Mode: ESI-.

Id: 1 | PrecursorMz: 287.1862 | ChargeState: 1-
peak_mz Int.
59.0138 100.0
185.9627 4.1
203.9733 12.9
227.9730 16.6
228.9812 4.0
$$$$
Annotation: Composition C15H27O5-; not identified further. This ion alone may not settle the call. Estimated probability 0.91. RT 20.2 min. Collision energy 30.
Peaks: 59.0138 C2H3O2-

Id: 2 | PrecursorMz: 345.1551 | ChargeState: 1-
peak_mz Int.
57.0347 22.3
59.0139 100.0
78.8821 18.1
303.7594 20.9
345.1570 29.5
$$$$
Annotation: Composition C16H25O8-; not identified further. Estimated probability 0.91. RT 20.2 min. Collision energy 30.
Peaks: 57.0347 C3H5O-; 59.0139 C2H3O2-; 345.1570 C16H25O8- precursor

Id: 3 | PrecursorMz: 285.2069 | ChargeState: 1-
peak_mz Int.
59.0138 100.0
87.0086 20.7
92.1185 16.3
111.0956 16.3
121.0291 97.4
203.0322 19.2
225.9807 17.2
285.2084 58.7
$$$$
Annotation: Composition C16H29O4-; not identified further. Estimated probability 1.00. RT 20.3 min. Collision energy 30.
Peaks: 59.0138 C2H3O2-; 87.0086 C3H3O3-; 121.0291 C7H5O2-; 285.2084 C16H29O4- precursor

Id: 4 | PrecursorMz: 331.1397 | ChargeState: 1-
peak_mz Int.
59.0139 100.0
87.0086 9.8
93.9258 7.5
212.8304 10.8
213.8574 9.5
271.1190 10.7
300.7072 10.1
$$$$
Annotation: Composition C15H23O8-; not identified further. Estimated probability 0.99. RT 20.3 min. Collision energy 30.
Peaks: 59.0139 C2H3O2-; 87.0086 C3H3O3-; 271.1190 C13H19O6- (C2H4O2 lost)

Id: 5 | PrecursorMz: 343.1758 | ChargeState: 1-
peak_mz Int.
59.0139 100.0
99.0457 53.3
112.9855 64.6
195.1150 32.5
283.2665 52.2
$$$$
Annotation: Composition C17H27O7-; not identified further. Estimated probability 0.91. RT 20.3 min. Collision energy 30.
Peaks: 59.0139 C2H3O2-; 99.0457 C5H7O2-

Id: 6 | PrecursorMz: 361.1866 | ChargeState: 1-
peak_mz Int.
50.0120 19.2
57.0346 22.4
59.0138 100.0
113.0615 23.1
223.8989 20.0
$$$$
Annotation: Composition C17H29O8-; not identified further. Estimated probability 0.94. RT 20.3 min. Collision energy 30.
Peaks: 57.0346 C3H5O-; 59.0138 C2H3O2-; 113.0615 C6H9O2-

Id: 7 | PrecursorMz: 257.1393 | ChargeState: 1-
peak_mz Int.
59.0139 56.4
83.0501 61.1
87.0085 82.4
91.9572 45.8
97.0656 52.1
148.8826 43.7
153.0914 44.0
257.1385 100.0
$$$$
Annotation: Composition C13H21O5-; not identified further. Estimated probability 0.99. RT 20.3 min. Collision energy 30.
Peaks: 59.0139 C2H3O2-; 83.0501 C5H7O-; 87.0085 C3H3O3-; 97.0656 C6H9O-; 153.0914 C9H13O2-; 257.1385 C13H21O5- precursor

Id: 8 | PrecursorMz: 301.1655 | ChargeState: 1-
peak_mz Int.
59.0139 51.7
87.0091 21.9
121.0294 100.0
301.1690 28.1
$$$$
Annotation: Composition C15H25O6-; not identified further. Estimated probability 0.98. RT 20.3 min. Collision energy 30.
Peaks: 59.0139 C2H3O2-; 87.0091 C3H3O3-; 121.0294 C7H5O2-; 301.1690 C15H25O6- precursor

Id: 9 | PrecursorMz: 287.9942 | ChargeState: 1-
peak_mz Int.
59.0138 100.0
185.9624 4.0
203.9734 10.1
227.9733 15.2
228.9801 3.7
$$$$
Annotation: The ion is best explained as C6H11NO8PS-. RT 20.3 min. Collision energy 30.
Peaks: 59.0138 C2H3O2-; 203.9734 C2H7NO6PS- (C4H4O2 lost); 227.9733 C4H7NO6PS- (C2H4O2 lost)

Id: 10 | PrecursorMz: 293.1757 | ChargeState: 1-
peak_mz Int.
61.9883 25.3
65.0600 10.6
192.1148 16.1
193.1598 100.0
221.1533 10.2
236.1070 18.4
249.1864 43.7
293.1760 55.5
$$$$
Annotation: Composition C17H25O4-; not identified further. Estimated probability 0.99. RT 20.3 min. Collision energy 30.
Peaks: 192.1148 C12H16O2-•; 193.1598 C13H21O-; 249.1864 C16H25O2- (CO2 lost); 293.1760 C17H25O4- precursor

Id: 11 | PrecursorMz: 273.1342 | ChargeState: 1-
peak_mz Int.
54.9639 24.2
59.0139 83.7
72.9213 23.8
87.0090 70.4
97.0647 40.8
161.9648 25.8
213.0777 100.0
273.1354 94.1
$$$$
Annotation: Composition C13H21O6-; not identified further. Estimated probability 1.00. RT 20.3 min. Collision energy 30.
Peaks: 59.0139 C2H3O2-; 87.0090 C3H3O3-; 213.0777 C10H13O5- (C3H8O lost); 273.1354 C13H21O6- precursor

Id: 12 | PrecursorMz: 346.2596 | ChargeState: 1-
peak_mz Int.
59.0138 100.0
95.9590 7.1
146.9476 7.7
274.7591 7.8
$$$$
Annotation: Composition C18H36NO5-; not identified further. Estimated probability 0.97. RT 20.3 min. Collision energy 30.
Peaks: 59.0138 C2H3O2-

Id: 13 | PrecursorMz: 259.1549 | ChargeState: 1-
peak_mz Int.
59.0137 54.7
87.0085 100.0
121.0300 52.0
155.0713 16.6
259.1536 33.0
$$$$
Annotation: Composition C13H23O5-; not identified further. Estimated probability 0.99. RT 20.3 min. Collision energy 30.
Peaks: 59.0137 C2H3O2-; 87.0085 C3H3O3-; 121.0300 C7H5O2-; 155.0713 C8H11O3-; 259.1536 C13H23O5- precursor

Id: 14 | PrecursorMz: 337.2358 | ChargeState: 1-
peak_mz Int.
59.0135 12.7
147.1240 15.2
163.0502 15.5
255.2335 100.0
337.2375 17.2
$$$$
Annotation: Composition C18H34NaO4-; not identified further. This ion alone may not settle the call. Estimated probability 0.92. RT 20.3 min. Collision energy 30.
Peaks: 59.0135 C2H3O2-; 255.2335 C16H31O2- (C2H3NaO2 lost); 337.2375 C18H34NaO4- precursor

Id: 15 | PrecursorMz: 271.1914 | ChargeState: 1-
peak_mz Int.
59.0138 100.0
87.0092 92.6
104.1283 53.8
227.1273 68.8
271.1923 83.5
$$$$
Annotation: Composition C15H27O4-; not identified further. Estimated probability 1.00. RT 20.3 min. Collision energy 30.
Peaks: 59.0138 C2H3O2-; 87.0092 C3H3O3-; 271.1923 C15H27O4- precursor

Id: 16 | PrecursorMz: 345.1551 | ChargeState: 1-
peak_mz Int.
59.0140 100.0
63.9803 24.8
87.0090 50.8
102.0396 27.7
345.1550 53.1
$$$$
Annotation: Composition C16H25O8-; not identified further. Estimated probability 0.91. RT 20.4 min. Collision energy 30.
Peaks: 59.0140 C2H3O2-; 87.0090 C3H3O3-; 345.1550 C16H25O8- precursor

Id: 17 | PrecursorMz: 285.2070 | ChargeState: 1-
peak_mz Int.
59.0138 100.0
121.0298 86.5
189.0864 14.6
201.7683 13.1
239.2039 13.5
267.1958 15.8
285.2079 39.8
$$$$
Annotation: Composition C16H29O4-; not identified further. Estimated probability 1.00. RT 20.4 min. Collision energy 30.
Peaks: 59.0138 C2H3O2-; 121.0298 C7H5O2-; 267.1958 C16H27O3- (H2O lost); 285.2079 C16H29O4- precursor

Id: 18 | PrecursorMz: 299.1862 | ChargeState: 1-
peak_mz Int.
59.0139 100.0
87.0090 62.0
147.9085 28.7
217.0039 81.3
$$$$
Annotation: Composition C16H27O5-; not identified further. Estimated probability 0.92. RT 20.4 min. Collision energy 30.
Peaks: 59.0139 C2H3O2-; 87.0090 C3H3O3-

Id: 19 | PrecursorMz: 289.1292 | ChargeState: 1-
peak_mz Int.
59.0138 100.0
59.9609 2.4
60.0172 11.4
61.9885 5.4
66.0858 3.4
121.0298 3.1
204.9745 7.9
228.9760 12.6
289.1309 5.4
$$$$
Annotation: Composition C13H21O7-; not identified further. This ion alone may not settle the call. Estimated probability 0.90. RT 20.4 min. Collision energy 30.
Peaks: 59.0138 C2H3O2-; 289.1309 C13H21O7- precursor

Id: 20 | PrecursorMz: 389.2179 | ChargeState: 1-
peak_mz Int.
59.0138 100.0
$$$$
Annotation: Composition C19H33O8-; not identified further. Estimated probability 0.95. RT 20.4 min. Collision energy 30.
Peaks: 59.0138 C2H3O2-

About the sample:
Organism: Caenorhabditis elegans
Mass spectrometer: Thermo Orbitrap ID-X Tribrid
Method: negative mode lipidomics, C18
Time: day 1 adult
Material: whole worms (day 1 adults)
Genotype: osm-8(dr170) mutant
Medium: NGM plates with OP50, 51 mM NaCl
Run details: sample source: C.Elegans tissue
Data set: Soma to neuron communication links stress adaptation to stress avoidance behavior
